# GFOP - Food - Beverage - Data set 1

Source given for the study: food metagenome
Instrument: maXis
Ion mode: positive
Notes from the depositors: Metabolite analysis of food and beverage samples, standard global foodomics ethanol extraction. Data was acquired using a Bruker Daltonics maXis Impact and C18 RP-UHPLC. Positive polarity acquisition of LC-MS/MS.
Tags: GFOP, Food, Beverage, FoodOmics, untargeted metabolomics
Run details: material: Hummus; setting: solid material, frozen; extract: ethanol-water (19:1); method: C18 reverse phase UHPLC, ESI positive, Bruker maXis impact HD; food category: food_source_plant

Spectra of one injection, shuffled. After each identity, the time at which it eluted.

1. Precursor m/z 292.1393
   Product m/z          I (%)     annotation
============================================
       70.0642              3
       85.0278             18      C4H5O2+
       87.0436              2
       98.0596             14 C5H8NO+ (C7H14O6 lost)
       99.0613              2
      103.0388            100 C4H7O3+ (C8H15NO4 lost)
      104.0426              4
      116.0700              7 C5H10NO2+ (C7H12O5 lost)
      126.0539              1
      131.0695             24 C6H11O3+ (C6H11NO4 lost)
      132.0712              1
      147.0409              1
      166.0928              1
2. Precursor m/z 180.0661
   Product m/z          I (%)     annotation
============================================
       77.0385             10 C6H5+ (C3H5NO3 lost)
       95.0490             17 C6H7O+ (C3H3NO2 lost)
      105.0340            100 C7H5O+ (C2H5NO2 lost)
      106.0394              8
      139.0717              3
3. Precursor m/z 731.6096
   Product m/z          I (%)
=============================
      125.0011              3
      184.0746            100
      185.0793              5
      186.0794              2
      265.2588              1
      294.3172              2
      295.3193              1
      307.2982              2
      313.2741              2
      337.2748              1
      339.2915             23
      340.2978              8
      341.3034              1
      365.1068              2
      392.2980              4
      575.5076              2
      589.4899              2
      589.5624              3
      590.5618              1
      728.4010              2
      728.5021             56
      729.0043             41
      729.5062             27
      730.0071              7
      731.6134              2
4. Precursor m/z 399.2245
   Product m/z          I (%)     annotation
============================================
       70.0656             13       C4H8N+
      157.0968             32   C7H13N2O2+
      167.0824              6   C8H11N2O2+
      169.1324              6
      185.0915             13   C8H13N2O3+
      188.0755              2
      215.1396            100 C10H19N2O3+ (C8H12N2O3 lost)
      216.1407             10
      302.1741              8
5. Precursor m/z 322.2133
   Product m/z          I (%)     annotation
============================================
       85.0271              3
      117.0346              4
      127.0360              4
      129.1392              5 C7H17N2+ (C10H11NO3 lost)
      140.0627              4
      145.0283             39 C9H5O2+ (C8H23N3O lost)
      146.0334              4
      149.0589              6 C9H9O2+ (C8H19N3O lost)
      155.1165              3
      177.0546            100 C10H9O3+ (C7H19N3 lost)
      178.0584              7
      234.1133             60 C13H16NO3+ (C4H12N2 lost)
      235.1161              7
      305.1830              5
      322.2118              3 C17H28N3O3+ (precursor)
6. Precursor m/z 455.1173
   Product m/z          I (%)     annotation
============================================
      127.0404              6
      140.0656              5
      200.0459              6
      275.0521             16 C12H12NaO6+ (C6H12O6 lost)
      293.0625            100 C12H14NaO7+ (C6H10O5 lost)
      294.0645             10
      321.0479              7
      328.0764              8
      329.0830             13 C12H18NaO9+ (C6H6O3 lost)
      455.1160             91 C18H24NaO12+ (precursor)
7. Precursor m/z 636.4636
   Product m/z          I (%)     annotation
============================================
       95.0819              3
       99.1170              3
      109.1043              5
      123.1152              3
      155.1446              3
      183.1735              9     C12H23O+
      211.2043              3
      226.2178              8
      239.2382              8
      257.2173              3
      313.2742              5    C19H37O3+
      365.1100              6
      495.3539              4
      495.4440            100
      496.4469             42
      497.4495             11
      633.4785              4
      633.5151              3
8. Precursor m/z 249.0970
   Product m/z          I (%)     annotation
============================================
       68.9972              7 C3HO2+ (C7H16O5 lost)
       87.0074              4 C3H3O3+ (C7H14O4 lost)
      105.0181              5 C3H5O4+ (C7H12O3 lost)
      111.0074             25 C5H3O3+ (C5H14O4 lost)
      112.0106              1
      115.0387             37 C5H7O3+ (C5H10O4 lost)
      116.0421              2
      129.0179             32 C5H5O4+ (C5H12O3 lost)
      130.0219              1
      133.0492             54 C5H9O4+ (C5H8O3 lost)
      134.0528              3
      139.0024             42
      140.0065              2
      157.0141              6
      157.0495            100 C7H9O4+ (C3H8O3 lost)
      158.0528              6

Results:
1 (292.1393): Formula only (level 4): ion C12H22NO7+; adduct uncertain. Retention 0.6 min.
2 (180.0661): The ion is C9H10NO3+. Class: Benzene and substituted derivatives. Retention 1.6 min.
3 (731.6096): Level 3: SM 36:1;O2 | C41H83N2O6P | [M+H]+. Retention 9.7 min.
4 (399.2245): Ion C18H31N4O6+, likely [M+H]+ of C18H30N4O6; structure open. Class: Polypeptides. Retention 1.0 min.
Possible structures for C18H30N4O6 [M+H]+ (probability): CC(C)C(NC(=O)C1CCCN1C(=O)C1CCCN1C(=O)C(N)CO)C(=O)O (in silico), p=0.09; CC(C)C(NC(=O)C1CCCN1C(=O)C(CO)NC(=O)C1CCCN1)C(=O)O (in silico), p=0.08; other, p=0.83
5 (322.2133): Ion C17H28N3O3+, likely [M+H]+ of C17H27N3O3; structure open. Class: Phenols. Retention 0.8 min.
Possible structures for C17H27N3O3 [M+H]+ (probability): COc1cc(C=CC(=O)NCCCNCCCCN)ccc1O (in silico), p=0.18; COc1cc(C=CC(=O)NCCCCNCCCN)ccc1O, p=0.15; other, p=0.67
6 (455.1173): Ion C18H24NaO12+, likely [M+Na]+ of C18H24O12; structure open. Retention 0.6 min.
Possible structures for C18H24O12 [M+Na]+ (probability): Griselinoside, COC(=O)C1=COC(OC2OC(CO)C(O)C(O)C2O)C2C(C(=O)OC)CC(=O)C12, p=0.24; Asperulosidic acid, CC(=O)OCC1=CC(O)C2C(C(=O)O)=COC(OC3OC(CO)C(O)C(O)C3O)C12, p=0.08; other, p=0.68
7 (636.4636): PE 28:0, C33H66NO8P, [M+H]+; phosphatidylethanolamine by its class-specific fragments. Retention 10.2 min.
8 (249.0970): Ion C10H17O7+, likely [M+H]+ of C10H16O7; structure open. Class: Carboxylic acids and derivatives. Retention 3.6 min.
Possible structures for C10H16O7 [M+H]+ (probability): 5-ethoxy-3-ethoxycarbonyl-3-hydroxy-5-oxopentanoic acid, CCOC(=O)CC(O)(CC(=O)O)C(=O)OCC, p=0.18; CCOC(=O)CC(O)(CC(=O)OCC)C(=O)O, p=0.12; 2-ethoxy-2-(2-ethoxy-2-oxoethyl)butanedioic acid, CCOC(=O)CC(CC(=O)O)(OCC)C(=O)O, p=0.03; other, p=0.67
